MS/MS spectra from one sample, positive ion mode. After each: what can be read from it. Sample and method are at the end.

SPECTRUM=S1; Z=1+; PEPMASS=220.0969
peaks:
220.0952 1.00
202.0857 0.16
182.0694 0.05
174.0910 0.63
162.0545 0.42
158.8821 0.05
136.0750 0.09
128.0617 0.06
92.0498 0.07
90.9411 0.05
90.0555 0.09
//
Composition C12H14NO3+; not identified further. Confidence 1.00. It comes off at 27.8 min.
Peak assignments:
  220.0952 precursor
  202.0857 C12H12NO2+ (loss of H2O)
  174.0910 C11H12NO+ (loss of CH2O2)
  162.0545 C9H8NO2+ (loss of C3H6O)
  136.0750 C8H10NO+ (loss of C4H4O2)
  92.0498 C6H6N+
  90.0555 C3H8NO2+

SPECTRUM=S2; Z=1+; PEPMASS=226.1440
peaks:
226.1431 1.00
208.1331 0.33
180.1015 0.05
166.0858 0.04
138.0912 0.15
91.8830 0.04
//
Likely formula C12H19NO3 ([M+H]+, ion C12H20NO3+). Confidence 0.90. It comes off at 27.8 min.
Peak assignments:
  226.1431 precursor
  208.1331 C12H18NO2+ (loss of H2O)
  180.1015 C10H14NO2+ (loss of C2H6O)
  166.0858 C9H12NO2+ (loss of C3H8O)
  138.0912 C8H12NO+ (loss of C4H8O2)
Candidates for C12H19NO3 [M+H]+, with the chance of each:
  Metiprenaline, COc1cc(C(O)CNC(C)C)ccc1O: 9%
  CCC(O)C1(C)OC(=O)C=C1N1CCCC1: 5%
  other: 86%

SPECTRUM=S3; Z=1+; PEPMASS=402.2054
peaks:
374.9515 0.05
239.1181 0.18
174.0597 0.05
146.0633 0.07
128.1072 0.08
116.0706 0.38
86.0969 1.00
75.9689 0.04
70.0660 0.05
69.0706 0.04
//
Likely formula C18H31N3O5S ([M+H]+, ion C18H32N3O5S+). Confidence 0.96. It comes off at 27.8 min.
Peak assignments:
  239.1181 C15H15N2O+
  146.0633 C6H12NOS+
  128.1072 C7H14NO+
  116.0706 C5H10NO2+
  86.0969 C5H12N+
  70.0660 C4H8N+
  69.0706 C5H9+
Candidates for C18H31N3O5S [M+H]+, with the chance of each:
  CCC(C)C(NC(=O)C(CCSC)NC(C)=O)C(=O)N1CCCC1C(=O)O (in silico): 20%
  CSCCC(NC(C)=O)C(=O)NC(CC(C)C)C(=O)N1CCCC1C(=O)O (in silico): 3%
  other: 77%

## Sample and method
Organism: Streptomyces coelicolor
Mass spectrometer: Diones UltiMate 3000
Preparation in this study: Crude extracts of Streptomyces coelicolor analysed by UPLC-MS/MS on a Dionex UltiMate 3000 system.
Title: Streptomyces data August 2019
